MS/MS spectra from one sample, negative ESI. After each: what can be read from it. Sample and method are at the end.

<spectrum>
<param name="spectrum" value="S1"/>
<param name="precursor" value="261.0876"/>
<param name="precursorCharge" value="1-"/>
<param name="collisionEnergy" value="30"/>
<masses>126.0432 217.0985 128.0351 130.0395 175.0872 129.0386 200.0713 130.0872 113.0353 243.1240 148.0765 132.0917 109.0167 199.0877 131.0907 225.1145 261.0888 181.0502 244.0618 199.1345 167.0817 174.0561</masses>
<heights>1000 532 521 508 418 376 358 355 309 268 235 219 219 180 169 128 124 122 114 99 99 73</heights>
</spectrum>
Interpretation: Composition C13H13N2O4-; not identified further. Class: Carboxylic acids and derivatives. Elutes at 3.2 min.
Peak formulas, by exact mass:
  261.0888 = C13H13N2O4- (precursor)
  244.0618 = C13H10NO4- loss of NH3
  217.0985 = C12H13N2O2- loss of CO2
  200.0713 = C12H10NO2- loss of CH3NO2
  199.0877 = C12H11N2O- loss of CH2O3
  181.0502 = C9H9O4- loss of C4H4N2
  175.0872 = C10H11N2O- loss of C3H2O3
  174.0561 = C10H8NO2- loss of C3H5NO2
  148.0765 = C9H10NO- loss of C4H3NO3
  128.0351 = C5H6NO3- loss of C8H7NO
  126.0432 = C5H6N2O2-•
  113.0353 = C4H5N2O2- loss of C9H8O2
  109.0167 = C5H3NO2-•

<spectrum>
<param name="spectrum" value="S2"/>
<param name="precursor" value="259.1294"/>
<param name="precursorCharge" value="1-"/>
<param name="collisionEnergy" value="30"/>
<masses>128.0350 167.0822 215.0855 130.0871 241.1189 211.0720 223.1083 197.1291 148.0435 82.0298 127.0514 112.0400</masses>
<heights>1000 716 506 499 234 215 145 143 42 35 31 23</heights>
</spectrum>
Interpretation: Likely formula C11H20N2O5 ([M-H]-, ion C11H19N2O5-). Class: Carboxylic acids and derivatives. Elutes at 3.2 min.
Peak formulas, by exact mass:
  241.1189 = C11H17N2O4- loss of H2O
  223.1083 = C11H15N2O3- loss of 2 H2O
  211.0720 = C9H11N2O4- loss of C2H8O
  197.1291 = C10H17N2O2- loss of CH2O3
  167.0822 = C8H11N2O2- loss of C3H8O3
  130.0871 = C6H12NO2- loss of C5H7NO3
  128.0350 = C5H6NO3- loss of C6H13NO2

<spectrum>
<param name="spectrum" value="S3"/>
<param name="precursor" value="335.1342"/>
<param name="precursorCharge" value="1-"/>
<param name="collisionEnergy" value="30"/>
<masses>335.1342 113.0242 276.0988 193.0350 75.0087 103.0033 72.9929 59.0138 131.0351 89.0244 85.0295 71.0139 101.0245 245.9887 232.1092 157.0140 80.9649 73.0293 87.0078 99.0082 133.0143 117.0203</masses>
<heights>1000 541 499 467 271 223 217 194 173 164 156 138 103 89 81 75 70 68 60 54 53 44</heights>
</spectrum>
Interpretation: Likely formula C14H24O9 ([M-H]-, ion C14H23O9-). Elutes at 3.2 min.
Peak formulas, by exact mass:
  335.1342 = C14H23O9- (precursor)
  193.0350 = C6H9O7- loss of C8H14O2
  157.0140 = C6H5O5- loss of C8H18O4
  133.0143 = C4H5O5-
  131.0351 = C5H7O4-
  113.0242 = C5H5O3-
  103.0033 = C3H3O4-
  101.0245 = C4H5O3-
  99.0082 = C4H3O3-
  89.0244 = C3H5O3-
  87.0078 = C3H3O3-
  85.0295 = C4H5O2-
  75.0087 = C2H3O3-
  73.0293 = C3H5O2-
  72.9929 = C2HO3-
  71.0139 = C3H3O2-
  59.0138 = C2H3O2-

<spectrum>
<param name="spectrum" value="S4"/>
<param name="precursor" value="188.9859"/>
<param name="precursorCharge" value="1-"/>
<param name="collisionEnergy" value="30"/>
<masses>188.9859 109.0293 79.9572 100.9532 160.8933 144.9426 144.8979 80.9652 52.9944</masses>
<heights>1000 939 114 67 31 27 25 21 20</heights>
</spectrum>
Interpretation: Likely formula C6H6O5S ([M-H]-, ion C6H5O5S-). Elutes at 3.1 min.
Peak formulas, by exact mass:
  188.9859 = C6H5O5S- (precursor)
  109.0293 = C6H5O2- loss of SO3
Candidates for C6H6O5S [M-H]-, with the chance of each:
  Pyrocatechol sulfate, O=S(=O)(O)Oc1ccccc1O 33%
  Quinol sulfate, O=S(=O)(O)Oc1ccc(O)cc1 5%
  other 62%

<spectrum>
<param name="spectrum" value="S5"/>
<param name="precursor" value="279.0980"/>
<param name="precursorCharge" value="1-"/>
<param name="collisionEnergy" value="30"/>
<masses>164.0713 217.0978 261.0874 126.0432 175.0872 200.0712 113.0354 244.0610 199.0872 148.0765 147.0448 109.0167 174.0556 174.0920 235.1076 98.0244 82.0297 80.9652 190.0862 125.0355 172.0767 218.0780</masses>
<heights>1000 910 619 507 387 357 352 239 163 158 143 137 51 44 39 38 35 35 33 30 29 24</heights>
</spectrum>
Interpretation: Putatively Asp-Phe (C13H16N2O5, [M-H]-): c1ccccc1CC(NC(=O)C(N)CC(=O)O)C(=O)O. Belongs to Organic acids and derivatives > Carboxylic acids and derivatives. Elutes at 3.2 min.
Peak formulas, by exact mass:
  261.0874 = C13H13N2O4- loss of H2O
  244.0610 = C13H10NO4- loss of H2O + NH3
  217.0978 = C12H13N2O2- loss of CH2O3
  200.0712 = C12H10NO2- loss of CH5NO3
  199.0872 = C12H11N2O- loss of CH4O4
  190.0862 = C11H12NO2- loss of C2H3NO3
  175.0872 = C10H11N2O- loss of C3H4O4
  174.0920 = C11H12NO- loss of C2H3NO4
  174.0556 = C10H8NO2- loss of C3H7NO3
  172.0767 = C11H10NO- loss of C2H5NO4
  164.0713 = C9H10NO2- (piece *NC(Cc1ccccc1)C(=O)O)
  148.0765 = C9H10NO- loss of C4H5NO4
  147.0448 = C9H7O2- (piece *C(Cc1ccccc1)C(=O)O)
  126.0432 = C5H6N2O2-•
  125.0355 = C5H5N2O2- loss of C8H10O3
  113.0354 = C4H5N2O2- loss of C9H10O3
  109.0167 = C5H3NO2-•
  98.0244 = C4H4NO2- loss of C9H11NO3
  82.0297 = C4H4NO- loss of C9H11NO4

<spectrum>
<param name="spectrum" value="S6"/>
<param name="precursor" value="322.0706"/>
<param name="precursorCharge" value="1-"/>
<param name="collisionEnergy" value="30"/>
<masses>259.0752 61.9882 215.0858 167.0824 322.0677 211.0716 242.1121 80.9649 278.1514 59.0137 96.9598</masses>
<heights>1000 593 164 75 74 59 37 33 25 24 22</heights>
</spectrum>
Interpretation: Formula only (level 4): ion C10H16N3O7S-; adduct uncertain. Elutes at 3.2 min.
Peak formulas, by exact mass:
  322.0677 = C10H16N3O7S- (precursor)
  215.0858 = C9H15N2O2S- loss of CHNO5
  211.0716 = C9H11N2O4- loss of CH5NO3S
  167.0824 = C8H11N2O2- loss of C2H5NO5S

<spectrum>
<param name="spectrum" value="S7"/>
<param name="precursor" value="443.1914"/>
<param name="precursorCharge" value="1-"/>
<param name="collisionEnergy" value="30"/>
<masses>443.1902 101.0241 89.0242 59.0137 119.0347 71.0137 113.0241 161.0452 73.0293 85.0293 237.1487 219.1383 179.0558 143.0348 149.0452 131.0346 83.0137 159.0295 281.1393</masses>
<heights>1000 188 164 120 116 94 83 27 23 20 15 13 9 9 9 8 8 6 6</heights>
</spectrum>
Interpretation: Composition C21H31O10-; not identified further. Class: Prenol lipids. Elutes at 3.2 min.
Peak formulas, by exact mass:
  443.1902 = C21H31O10- (precursor)
  237.1487 = C14H21O3-
  219.1383 = C14H19O2-
  179.0558 = C6H11O6-
  161.0452 = C6H9O5-
  149.0452 = C5H9O5-
  143.0348 = C6H7O4-
  131.0346 = C5H7O4-
  119.0347 = C4H7O4-
  113.0241 = C5H5O3-
  101.0241 = C4H5O3-
  89.0242 = C3H5O3-
  85.0293 = C4H5O2-
  83.0137 = C4H3O2-
  73.0293 = C3H5O2-
  71.0137 = C3H3O2-
  59.0137 = C2H3O2-

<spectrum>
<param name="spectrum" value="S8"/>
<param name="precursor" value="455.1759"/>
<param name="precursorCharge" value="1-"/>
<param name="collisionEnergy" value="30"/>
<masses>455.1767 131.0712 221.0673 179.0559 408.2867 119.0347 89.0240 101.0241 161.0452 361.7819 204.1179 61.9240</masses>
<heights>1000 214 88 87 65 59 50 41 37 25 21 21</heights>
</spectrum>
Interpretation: Likely formula C18H32O13 ([M-H]-, ion C18H31O13-). Class: Fatty Acyls. Elutes at 3.2 min.
Peak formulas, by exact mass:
  455.1767 = C18H31O13- (precursor)
  179.0559 = C6H11O6-
  161.0452 = C6H9O5-
  131.0712 = C6H11O3-
  119.0347 = C4H7O4-
  101.0241 = C4H5O3-
  89.0240 = C3H5O3-

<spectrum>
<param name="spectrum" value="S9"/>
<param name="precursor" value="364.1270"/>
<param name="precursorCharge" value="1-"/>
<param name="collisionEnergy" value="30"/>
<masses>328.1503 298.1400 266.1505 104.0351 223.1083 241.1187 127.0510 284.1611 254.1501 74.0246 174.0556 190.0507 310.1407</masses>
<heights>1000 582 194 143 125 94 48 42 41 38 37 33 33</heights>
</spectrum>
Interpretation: Likely formula C14H23N3O6 ([M+Cl]-, ion C14H23ClN3O6-). Elutes at 3.2 min.
Peak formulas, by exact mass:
  328.1503 = C14H22N3O6- loss of HCl
  298.1400 = C13H20N3O5- loss of CH3ClO
  284.1611 = C13H22N3O4- loss of CHClO2
  266.1505 = C13H20N3O3- loss of CH3ClO3
  254.1501 = C12H20N3O3- loss of C2H3ClO3
  241.1187 = C11H17N2O4- loss of C3H6ClNO2
  223.1083 = C11H15N2O3- loss of C3H8ClNO3
  127.0510 = C5H7N2O2-
  104.0351 = C3H6NO3-
Candidates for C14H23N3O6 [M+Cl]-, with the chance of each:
  CCC(C)C(NC(=O)C1CCC(=O)N1)C(=O)NC(CO)C(=O)O (in silico) 9%
  CC(C)CC(NC(=O)C1CCC(=O)N1)C(=O)NC(CO)C(=O)O (in silico) 6%
  other 85%

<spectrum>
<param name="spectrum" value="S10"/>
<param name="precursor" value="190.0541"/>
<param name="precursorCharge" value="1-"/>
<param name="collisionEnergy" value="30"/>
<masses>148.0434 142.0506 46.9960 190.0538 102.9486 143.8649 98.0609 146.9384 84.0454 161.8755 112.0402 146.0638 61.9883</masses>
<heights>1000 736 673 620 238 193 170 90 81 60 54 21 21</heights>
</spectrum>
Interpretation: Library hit: N-acetyl-dl-methionine; C7H13NO3S; [M-H]-; CSCCC(N=C(C)O)C(=O)O. Belongs to Organic acids and derivatives > Carboxylic acids and derivatives. Elutes at 3.2 min.
Peak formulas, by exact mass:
  190.0538 = C7H12NO3S- (precursor)
  148.0434 = C5H10NO2S- loss of C2H2O
  146.0638 = C6H12NOS- loss of CO2
  142.0506 = C6H8NO3- loss of CH4S
  112.0402 = C5H6NO2- loss of C2H6OS
  98.0609 = C5H8NO- loss of C2H4O2S
  84.0454 = C4H6NO- loss of C3H6O2S
  46.9960 = CH3S- loss of C6H9NO3

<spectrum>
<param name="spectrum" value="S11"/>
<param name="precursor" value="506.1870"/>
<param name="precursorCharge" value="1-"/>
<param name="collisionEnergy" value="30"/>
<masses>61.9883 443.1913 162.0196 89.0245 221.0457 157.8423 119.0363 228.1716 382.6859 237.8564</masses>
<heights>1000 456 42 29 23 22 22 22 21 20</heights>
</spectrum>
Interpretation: The ion is best explained as C21H32NO13-. Elutes at 3.2 min.

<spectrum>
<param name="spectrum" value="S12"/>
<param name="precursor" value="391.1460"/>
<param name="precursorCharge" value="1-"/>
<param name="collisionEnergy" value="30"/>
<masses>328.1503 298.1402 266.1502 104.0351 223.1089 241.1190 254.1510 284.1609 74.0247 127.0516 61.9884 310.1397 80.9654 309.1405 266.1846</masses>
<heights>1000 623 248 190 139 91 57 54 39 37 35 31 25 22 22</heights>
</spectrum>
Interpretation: C14H23N4O9- fits the precursor and fragments; [M-H]- of C14H24N4O9. Structure not assigned. Elutes at 3.2 min.
Peak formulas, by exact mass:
  298.1402 = C13H20N3O5- loss of CH3NO4
  284.1609 = C13H22N3O4- loss of CHNO5
  266.1502 = C13H20N3O3- loss of CH3NO6
  254.1510 = C12H20N3O3- loss of C2H3NO6
  241.1190 = C11H17N2O4- loss of C3H6N2O5
  223.1089 = C11H15N2O3- loss of C3H8N2O6
  104.0351 = C3H6NO3-

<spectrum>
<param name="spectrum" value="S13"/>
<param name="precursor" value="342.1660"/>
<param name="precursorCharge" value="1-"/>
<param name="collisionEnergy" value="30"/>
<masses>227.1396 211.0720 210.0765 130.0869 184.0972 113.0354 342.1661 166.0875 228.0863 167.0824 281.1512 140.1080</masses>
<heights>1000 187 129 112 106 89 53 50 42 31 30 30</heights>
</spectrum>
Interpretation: Likely formula C15H25N3O6 ([M-H]-, ion C15H24N3O6-). Elutes at 3.2 min.
Peak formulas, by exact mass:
  342.1661 = C15H24N3O6- (precursor)
  228.0863 = C10H14NO5- loss of C5H10N2O
  227.1396 = C11H19N2O3- loss of C4H5NO3
  211.0720 = C9H11N2O4- loss of C6H13NO2
  210.0765 = C10H12NO4- loss of C5H12N2O2
  184.0972 = C9H14NO3- loss of C6H10N2O3
  166.0875 = C9H12NO2- loss of C6H12N2O4
  130.0869 = C6H12NO2-
  113.0354 = C4H5N2O2-
Candidates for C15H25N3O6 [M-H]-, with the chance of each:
  Asp-Pro-Ile, CCC(C)C(NC(=O)C1CCCN1C(=O)C(N)CC(=O)O)C(=O)O 8%
  Asp-Pro-Leu, CC(C)CC(NC(=O)C1CCCN1C(=O)C(N)CC(=O)O)C(=O)O 7%
  other 85%

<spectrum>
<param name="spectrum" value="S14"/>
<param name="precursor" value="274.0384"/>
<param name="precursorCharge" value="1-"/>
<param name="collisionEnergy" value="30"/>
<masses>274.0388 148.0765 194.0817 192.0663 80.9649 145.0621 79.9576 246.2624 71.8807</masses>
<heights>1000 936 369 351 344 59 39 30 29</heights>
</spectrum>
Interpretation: Composition C10H12NO6S-; not identified further. Class: Carboxylic acids and derivatives. Elutes at 3.2 min.
Peak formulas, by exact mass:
  274.0388 = C10H12NO6S- (precursor)
  194.0817 = C10H12NO3- loss of SO3
  192.0663 = C10H10NO3- loss of H2O3S
  148.0765 = C9H10NO- loss of CH2O5S
  80.9649 = HO3S- loss of C10H11NO3

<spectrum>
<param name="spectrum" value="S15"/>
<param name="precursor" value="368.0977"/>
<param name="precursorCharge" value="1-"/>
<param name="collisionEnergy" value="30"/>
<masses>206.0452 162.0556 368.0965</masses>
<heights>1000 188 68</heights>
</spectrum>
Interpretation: Likely formula C16H19NO9 ([M-H]-, ion C16H18NO9-). Elutes at 3.1 min.
Peak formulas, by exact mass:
  368.0965 = C16H18NO9- (precursor)
  206.0452 = C10H8NO4- loss of C6H10O5
  162.0556 = C9H8NO2-

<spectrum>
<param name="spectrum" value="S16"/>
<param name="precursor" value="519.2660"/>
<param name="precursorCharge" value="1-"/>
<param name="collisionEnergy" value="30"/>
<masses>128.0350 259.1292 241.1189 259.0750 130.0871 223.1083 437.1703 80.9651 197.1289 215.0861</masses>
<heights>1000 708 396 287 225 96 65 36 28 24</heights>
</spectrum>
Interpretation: Composition C22H39N4O10-; not identified further. Class: Carboxylic acids and derivatives. Elutes at 3.2 min.
Peak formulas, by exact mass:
  259.1292 = C11H19N2O5-
  259.0750 = C18H11O2-
  241.1189 = C11H17N2O4-
  223.1083 = C11H15N2O3-
  130.0871 = C6H12NO2-
  128.0350 = C5H6NO3-

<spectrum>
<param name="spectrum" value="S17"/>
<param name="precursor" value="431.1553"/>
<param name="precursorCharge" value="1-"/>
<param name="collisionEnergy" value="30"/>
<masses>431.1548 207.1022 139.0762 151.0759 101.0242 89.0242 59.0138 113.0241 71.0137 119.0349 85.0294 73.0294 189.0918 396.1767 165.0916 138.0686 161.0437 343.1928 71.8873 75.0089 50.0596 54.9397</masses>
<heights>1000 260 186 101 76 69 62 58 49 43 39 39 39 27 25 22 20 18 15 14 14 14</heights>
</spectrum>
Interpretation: Likely formula C19H28O11 ([M-H]-, ion C19H27O11-). Elutes at 3.2 min.
Peak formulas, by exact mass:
  431.1548 = C19H27O11- (precursor)
  207.1022 = C12H15O3-
  189.0918 = C12H13O2-
  165.0916 = C10H13O2-
  151.0759 = C9H11O2-
  139.0762 = C8H11O2-
  119.0349 = C4H7O4-
  113.0241 = C5H5O3-
  101.0242 = C4H5O3-
  89.0242 = C3H5O3-
  85.0294 = C4H5O2-
  75.0089 = C2H3O3-
  73.0294 = C3H5O2-
  71.0137 = C3H3O2-
  59.0138 = C2H3O2-

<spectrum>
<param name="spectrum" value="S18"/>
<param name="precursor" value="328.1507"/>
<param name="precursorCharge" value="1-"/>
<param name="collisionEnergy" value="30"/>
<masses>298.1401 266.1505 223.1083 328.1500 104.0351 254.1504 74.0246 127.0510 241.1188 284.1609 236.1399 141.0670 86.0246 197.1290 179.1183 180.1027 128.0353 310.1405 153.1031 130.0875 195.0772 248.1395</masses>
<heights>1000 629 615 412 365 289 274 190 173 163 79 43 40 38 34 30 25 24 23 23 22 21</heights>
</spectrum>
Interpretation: Composition C14H22N3O6-; not identified further. Elutes at 3.2 min.
Peak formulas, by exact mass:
  328.1500 = C14H22N3O6- (precursor)
  298.1401 = C13H20N3O5- loss of CH2O
  284.1609 = C13H22N3O4- loss of CO2
  266.1505 = C13H20N3O3- loss of CH2O3
  254.1504 = C12H20N3O3- loss of C2H2O3
  241.1188 = C11H17N2O4- loss of C3H5NO2
  236.1399 = C12H18N3O2- loss of C2H4O4
  223.1083 = C11H15N2O3- loss of C3H7NO3
  141.0670 = C6H9N2O2- loss of C8H13NO4
  127.0510 = C5H7N2O2-
  104.0351 = C3H6NO3-
  86.0246 = C3H4NO2-
  74.0246 = C2H4NO2-

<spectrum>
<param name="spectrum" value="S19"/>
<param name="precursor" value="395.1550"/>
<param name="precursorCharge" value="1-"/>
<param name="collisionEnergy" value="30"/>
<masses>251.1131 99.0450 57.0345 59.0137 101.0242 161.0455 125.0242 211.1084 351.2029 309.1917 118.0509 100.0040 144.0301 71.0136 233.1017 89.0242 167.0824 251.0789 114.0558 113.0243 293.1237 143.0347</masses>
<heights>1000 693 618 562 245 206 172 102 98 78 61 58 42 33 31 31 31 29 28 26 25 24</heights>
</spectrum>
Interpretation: Likely formula C16H28O11 ([M-H]-, ion C16H27O11-). Elutes at 3.2 min.
Peak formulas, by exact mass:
  251.1131 = C10H19O7- loss of C6H8O4
  161.0455 = C6H9O5-
  125.0242 = C6H5O3-
  101.0242 = C4H5O3-
  99.0450 = C5H7O2-
  59.0137 = C2H3O2-
  57.0345 = C3H5O-
Candidates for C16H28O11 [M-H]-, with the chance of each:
  CC(O)C(C)OC1OC(COC(=O)CC(C)(O)CC(=O)O)C(O)C(O)C1O (in silico) 12%
  other 88%

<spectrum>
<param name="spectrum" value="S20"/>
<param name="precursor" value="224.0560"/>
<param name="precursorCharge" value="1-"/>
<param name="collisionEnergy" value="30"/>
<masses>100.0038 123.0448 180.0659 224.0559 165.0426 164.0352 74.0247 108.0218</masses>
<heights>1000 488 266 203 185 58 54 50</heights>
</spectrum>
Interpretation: Composition C10H10NO5-; not identified further. Class: Carboxylic acids and derivatives. Elutes at 3.2 min.
Peak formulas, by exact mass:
  224.0559 = C10H10NO5- (precursor)
  180.0659 = C9H10NO3- loss of CO2
  165.0426 = C8H7NO3-•
  164.0352 = C8H6NO3- loss of C2H4O2
  123.0448 = C7H7O2- loss of C3H3NO3
  100.0038 = C3H2NO3- loss of C7H8O2
  74.0247 = C2H4NO2- loss of C8H6O3

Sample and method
Species: Mus musculus
Acquired on: Thermo Orbitrap Exploris 120
Time: 8 weeks
Strain: C57BL/6J
Dose: 12 mg/kg
Treatment: sodium fluoride (gavage)
Extract: 80% methanol-water
Material: ileal contents
Data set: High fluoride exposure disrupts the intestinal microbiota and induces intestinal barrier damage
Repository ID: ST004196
